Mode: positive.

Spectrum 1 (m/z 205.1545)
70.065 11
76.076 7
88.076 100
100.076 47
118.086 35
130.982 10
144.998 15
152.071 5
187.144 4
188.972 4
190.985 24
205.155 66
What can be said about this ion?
Ion C9H21N2O3+, likely [M+H]+ of C9H20N2O3; structure open. (p = 0.97). RT = 2.2 min.
Fragment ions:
70.065: C4H8N+
76.076: C3H10NO+
88.076: C4H10NO+
100.076: C5H10NO+
118.086: C5H12NO2+ loss of C4H9NO
187.144: C9H19N2O2+ loss of H2O
205.155: C9H21N2O3+ (precursor)

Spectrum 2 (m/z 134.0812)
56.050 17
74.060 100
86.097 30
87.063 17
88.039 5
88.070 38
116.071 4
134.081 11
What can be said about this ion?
Ion C5H12NO3+, likely [M+H]+ of C5H11NO3; structure open. Class: Carboxylic acids and derivatives. (p = 0.97). RT = 2.2 min.
Fragment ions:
56.050: C3H6N+ loss of C2H6O3
74.060: C3H8NO+ loss of C2H4O2
88.039: C3H6NO2+ loss of C2H6O
116.071: C5H10NO2+ loss of H2O
134.081: C5H12NO3+ (precursor)
Structure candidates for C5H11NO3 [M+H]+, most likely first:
14% methyl (2S,3S)-2-amino-3-hydroxybutanoate, COC(=O)C(N)C(C)O
3% methyl (2S)-2-amino-4-hydroxybutanoate, COC(=O)C(N)CCO (in silico)
83% other

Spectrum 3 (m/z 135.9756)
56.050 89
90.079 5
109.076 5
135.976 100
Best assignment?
Composition C3H7BrN+; not identified further. (p = 0.99). RT = 2.3 min.
Fragment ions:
56.050: C3H6N+ loss of HBr
135.976: C3H7BrN+ (precursor)

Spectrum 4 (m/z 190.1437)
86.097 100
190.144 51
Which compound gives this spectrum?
Ion C9H20NO3+, likely [M+H]+ of C9H19NO3; structure open. (p = 0.95). RT = 2.4 min.
Fragment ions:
86.097: C5H12N+
190.144: C9H20NO3+ (precursor)

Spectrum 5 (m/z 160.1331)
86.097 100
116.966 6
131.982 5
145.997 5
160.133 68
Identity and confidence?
Composition C8H18NO2+; not identified further. (p = 1.00). RT = 2.4 min.
Fragment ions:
86.097: C5H12N+ loss of C3H6O2
160.133: C8H18NO2+ (precursor)

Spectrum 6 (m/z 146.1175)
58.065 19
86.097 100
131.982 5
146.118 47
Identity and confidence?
Composition C7H16NO2+; not identified further. (p = 0.99). RT = 2.4 min.
Fragment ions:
58.065: C3H8N+ loss of C4H8O2
86.097: C5H12N+ loss of C2H4O2
146.118: C7H16NO2+ (precursor)

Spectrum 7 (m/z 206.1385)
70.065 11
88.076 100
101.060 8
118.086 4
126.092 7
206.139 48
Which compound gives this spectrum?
Composition C9H20NO4+; not identified further. (p = 1.00). RT = 2.5 min.
Fragment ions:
70.065: C4H8N+
88.076: C4H10NO+
101.060: C5H9O2+
118.086: C5H12NO2+ loss of C4H8O2
126.092: C7H12NO+ loss of C2H8O3
206.139: C9H20NO4+ (precursor)

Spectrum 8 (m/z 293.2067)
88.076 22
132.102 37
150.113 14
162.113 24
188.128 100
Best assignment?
Ion C13H29N2O5+; neutral C13H28N2O5, RDBE 1; structure open. RT = 2.5 min.
Fragment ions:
88.076: C4H10NO+
132.102: C6H14NO2+
150.113: C6H16NO3+
162.113: C7H16NO3+
188.128: C9H18NO3+

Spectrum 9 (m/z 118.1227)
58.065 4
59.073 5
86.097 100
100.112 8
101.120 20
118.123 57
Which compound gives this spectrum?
Composition C6H16NO+; not identified further. (p = 1.00). RT = 2.5 min.
Fragment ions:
58.065: C3H8N+ loss of C3H8O
86.097: C5H12N+ loss of CH4O
100.112: C6H14N+ loss of H2O
118.123: C6H16NO+ (precursor)
Structure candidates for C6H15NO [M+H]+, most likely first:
11% N,N-diethylethanamine oxide, CC[N+]([O-])(CC)CC
89% other

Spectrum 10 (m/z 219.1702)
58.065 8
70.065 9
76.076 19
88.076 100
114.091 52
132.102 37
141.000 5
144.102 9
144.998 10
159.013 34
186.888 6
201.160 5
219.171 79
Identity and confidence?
Ion C10H23N2O3+, likely [M+H]+ of C10H22N2O3; structure open. Class: Carboxylic acids and derivatives. (p = 0.98). RT = 2.6 min.
Fragment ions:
58.065: C3H8N+
70.065: C4H8N+
76.076: C3H10NO+
88.076: C4H10NO+
114.091: C6H12NO+
132.102: C6H14NO2+ loss of C4H9NO
144.102: C7H14NO2+ loss of C3H9NO
201.160: C10H21N2O2+ loss of H2O
219.171: C10H23N2O3+ (precursor)

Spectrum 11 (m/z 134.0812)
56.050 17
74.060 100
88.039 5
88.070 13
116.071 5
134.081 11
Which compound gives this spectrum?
Ion C5H12NO3+, likely [M+H]+ of C5H11NO3; structure open. Class: Carboxylic acids and derivatives. (p = 0.99). RT = 2.6 min.
Fragment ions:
56.050: C3H6N+ loss of C2H6O3
74.060: C3H8NO+ loss of C2H4O2
88.039: C3H6NO2+ loss of C2H6O
116.071: C5H10NO2+ loss of H2O
134.081: C5H12NO3+ (precursor)
Structure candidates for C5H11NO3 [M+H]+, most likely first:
14% methyl (2S,3S)-2-amino-3-hydroxybutanoate, COC(=O)C(N)C(C)O
3% methyl (2S)-2-amino-4-hydroxybutanoate, COC(=O)C(N)CCO (in silico)
83% other

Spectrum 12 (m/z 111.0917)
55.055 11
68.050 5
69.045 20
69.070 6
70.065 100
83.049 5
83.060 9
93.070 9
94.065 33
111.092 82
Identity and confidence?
Composition C6H11N2+; not identified further. (p = 1.00). RT = 2.6 min.
Fragment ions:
55.055: C4H7+ loss of C2H4N2
68.050: C4H6N+ loss of C2H5N
69.045: C3H5N2+ loss of C3H6
69.070: C5H9+ loss of CH2N2
70.065: C4H8N+ loss of C2H3N
83.060: C4H7N2+ loss of C2H4
94.065: C6H8N+ loss of NH3
111.092: C6H11N2+ (precursor)

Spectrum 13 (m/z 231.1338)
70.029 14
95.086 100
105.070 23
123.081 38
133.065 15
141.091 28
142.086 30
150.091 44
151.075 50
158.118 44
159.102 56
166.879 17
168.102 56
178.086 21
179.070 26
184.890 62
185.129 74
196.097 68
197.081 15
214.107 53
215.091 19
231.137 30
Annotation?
Ion C10H19N2O4+, likely [M+H]+ of C10H18N2O4; structure open. (p = 0.92). RT = 2.7 min.
Fragment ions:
70.029: C3H4NO+
95.086: C7H11+
105.070: C8H9+
123.081: C8H11O+
133.065: C9H9O+ loss of CH10N2O3
141.091: C8H13O2+ loss of C2H6N2O2
142.086: C7H12NO2+ loss of C3H7NO2
150.091: C9H12NO+ loss of CH7NO3
151.075: C9H11O2+ loss of CH8N2O2
158.118: C8H16NO2+ loss of C2H3NO2
159.102: C8H15O3+ loss of C2H4N2O
168.102: C9H14NO2+ loss of CH5NO2
178.086: C10H12NO2+ loss of 2 H2O + NH3
185.129: C9H17N2O2+ loss of CH2O2
196.097: C10H14NO3+ loss of H2O + NH3
214.107: C10H16NO4+ loss of NH3
231.137: C10H19N2O4+ (precursor)

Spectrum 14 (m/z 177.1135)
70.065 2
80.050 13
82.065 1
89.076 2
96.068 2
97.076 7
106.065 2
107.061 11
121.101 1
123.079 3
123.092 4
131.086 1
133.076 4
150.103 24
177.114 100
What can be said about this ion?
Composition C9H13N4+; not identified further. (p = 0.99). RT = 2.8 min.
Fragment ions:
70.065: C4H8N+
80.050: C5H6N+ loss of C4H7N3
82.065: C5H8N+ loss of C4H5N3
97.076: C5H9N2+ loss of C4H4N2
106.065: C7H8N+ loss of C2H5N3
107.061: C6H7N2+ loss of C3H6N2
123.079: C6H9N3+•
123.092: C7H11N2+ loss of C2H2N2
133.076: C8H9N2+ loss of CH4N2
150.103: C8H12N3+ loss of HCN
177.114: C9H13N4+ (precursor)

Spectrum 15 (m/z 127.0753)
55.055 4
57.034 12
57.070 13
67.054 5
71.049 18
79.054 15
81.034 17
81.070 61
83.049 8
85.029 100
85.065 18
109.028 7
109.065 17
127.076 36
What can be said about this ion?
Composition C7H11O2+; not identified further. (p = 1.00). RT = 2.8 min.
Fragment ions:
55.055: C4H7+ loss of C3H4O2
57.034: C3H5O+ loss of C4H6O
57.070: C4H9+ loss of C3H2O2
67.054: C5H7+ loss of C2H4O2
71.049: C4H7O+ loss of C3H4O
79.054: C6H7+ loss of CH4O2
81.034: C5H5O+ loss of C2H6O
81.070: C6H9+ loss of CH2O2
83.049: C5H7O+ loss of C2H4O
85.029: C4H5O2+ loss of C3H6
85.065: C5H9O+ loss of C2H2O
109.065: C7H9O+ loss of H2O
127.076: C7H11O2+ (precursor)

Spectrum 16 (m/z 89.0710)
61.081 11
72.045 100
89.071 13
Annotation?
Composition C3H9N2O+; not identified further. Possibly formed in the source. (p = 1.00). RT = 2.8 min.
Fragment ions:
72.045: C3H6NO+ loss of NH3
89.071: C3H9N2O+ (precursor)

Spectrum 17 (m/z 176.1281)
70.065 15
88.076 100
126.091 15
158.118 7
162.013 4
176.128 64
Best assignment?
Ion C8H18NO3+, likely [M+H]+ of C8H17NO3; structure open. (p = 0.99). RT = 2.9 min.
Fragment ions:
70.065: C4H8N+
88.076: C4H10NO+ loss of C4H8O2
126.091: C7H12NO+ loss of CH6O2
158.118: C8H16NO2+ loss of H2O
176.128: C8H18NO3+ (precursor)
Structure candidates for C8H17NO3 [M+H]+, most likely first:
11% methyl 3-(2-hydroxypropylamino)-2-methylpropanoate, COC(=O)C(C)CNCC(C)O
89% other

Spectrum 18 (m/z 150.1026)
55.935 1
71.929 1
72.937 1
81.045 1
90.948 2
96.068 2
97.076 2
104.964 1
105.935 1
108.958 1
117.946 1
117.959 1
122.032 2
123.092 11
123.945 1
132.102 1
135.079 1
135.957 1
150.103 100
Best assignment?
Composition C8H12N3+; not identified further. (p = 0.99). RT = 3.1 min.
Fragment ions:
81.045: C4H5N2+ loss of C4H7N
97.076: C5H9N2+ loss of C3H3N
123.092: C7H11N2+ loss of HCN
150.103: C8H12N3+ (precursor)

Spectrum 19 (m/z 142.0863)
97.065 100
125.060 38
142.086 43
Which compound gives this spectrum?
Composition C7H12NO2+; not identified further. (p = 1.00). RT = 3.3 min.
Fragment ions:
97.065: C6H9O+ loss of CH3NO
125.060: C7H9O2+ loss of NH3
142.086: C7H12NO2+ (precursor)

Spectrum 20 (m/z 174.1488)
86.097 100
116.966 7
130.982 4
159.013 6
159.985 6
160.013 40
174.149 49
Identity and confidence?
Ion C9H20NO2+, likely [M+H]+ of C9H19NO2; structure open. (p = 0.93). RT = 3.5 min.
Fragment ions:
86.097: C5H12N+ loss of C4H8O2
174.149: C9H20NO2+ (precursor)

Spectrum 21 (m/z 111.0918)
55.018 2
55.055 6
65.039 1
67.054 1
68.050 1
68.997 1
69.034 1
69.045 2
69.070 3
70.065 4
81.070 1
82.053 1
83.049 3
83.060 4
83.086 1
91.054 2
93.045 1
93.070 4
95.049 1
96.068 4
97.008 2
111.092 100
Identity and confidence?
Composition C6H11N2+; not identified further. (p = 1.00). RT = 3.6 min.
Fragment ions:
55.055: C4H7+ loss of C2H4N2
65.039: C5H5+ loss of CH6N2
67.054: C5H7+ loss of CH4N2
68.050: C4H6N+ loss of C2H5N
69.045: C3H5N2+ loss of C3H6
69.070: C5H9+ loss of CH2N2
70.065: C4H8N+ loss of C2H3N
83.060: C4H7N2+ loss of C2H4
111.092: C6H11N2+ (precursor)

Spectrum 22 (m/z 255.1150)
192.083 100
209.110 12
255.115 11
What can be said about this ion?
Ion C9H17F2N2O4+, likely [M+H]+ of C9H16F2N2O4; structure open. Class: Carboxylic acids and derivatives. (p = 0.96). RT = 4.1 min.
Fragment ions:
192.083: C8H12F2NO2+ loss of CH5NO2
209.110: C8H15F2N2O2+ loss of CH2O2
255.115: C9H17F2N2O4+ (precursor)
Structure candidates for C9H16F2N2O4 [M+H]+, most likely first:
12% NC(CCCCNCC(F)(F)C(=O)O)C(=O)O (in silico)
4% NC(CCCCC(N)(C(=O)O)C(F)F)C(=O)O (in silico)
84% other

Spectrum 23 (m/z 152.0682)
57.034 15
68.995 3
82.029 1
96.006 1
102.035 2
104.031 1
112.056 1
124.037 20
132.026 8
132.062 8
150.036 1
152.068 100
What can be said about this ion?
Composition C6H11NNaO2+; not identified further. This ion alone may not settle the call. (p = 0.95). RT = 4.1 min.
Fragment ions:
57.034: C3H5O+ loss of C3H6NNaO
68.995: CH2NaO2+ loss of C5H9N
82.029: C4H4NO+ loss of C2H7NaO
96.006: C2H3NNaO2+ loss of C4H8
124.037: C4H7NNaO2+ loss of C2H4
152.068: C6H11NNaO2+ (precursor)

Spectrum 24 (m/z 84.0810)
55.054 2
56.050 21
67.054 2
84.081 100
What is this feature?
Composition C5H10N+; not identified further. (p = 1.00). RT = 4.2 min.
Fragment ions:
55.054: C4H7+ loss of CH3N
56.050: C3H6N+ loss of C2H4
67.054: C5H7+ loss of NH3
84.081: C5H10N+ (precursor)
Structure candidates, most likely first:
14% Prolinol, OCC1CCCN1 as [M+H-H2O]+
10% piperidin-3-ol, OC1CCCNC1 as [M+H-H2O]+
5% Tetrahydropyridine, C1=CNCCC1 as [M+H]+
71% other

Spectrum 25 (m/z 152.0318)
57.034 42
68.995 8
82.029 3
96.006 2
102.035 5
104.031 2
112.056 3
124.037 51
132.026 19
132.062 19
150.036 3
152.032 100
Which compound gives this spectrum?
Composition C5H7NNaO3+; not identified further. This ion alone may not settle the call. (p = 0.94). RT = 4.2 min.
Fragment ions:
57.034: C3H5O+ loss of C2H2NNaO2
68.995: CH2NaO2+ loss of C4H5NO
82.029: C4H4NO+ loss of CH3NaO2
96.006: C2H3NNaO2+ loss of C3H4O
124.037: C4H7NNaO2+ loss of CO
152.032: C5H7NNaO3+ (precursor)

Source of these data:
Mass spectrometer: Q Exactive HF
Study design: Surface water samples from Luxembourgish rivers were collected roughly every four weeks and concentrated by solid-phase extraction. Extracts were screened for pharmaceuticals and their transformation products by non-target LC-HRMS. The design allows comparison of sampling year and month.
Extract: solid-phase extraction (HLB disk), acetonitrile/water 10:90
Material: river surface water
Method: LC-HRMS Q Exactive HF, positive mode
Setting: river, Luxembourg monitoring
Title: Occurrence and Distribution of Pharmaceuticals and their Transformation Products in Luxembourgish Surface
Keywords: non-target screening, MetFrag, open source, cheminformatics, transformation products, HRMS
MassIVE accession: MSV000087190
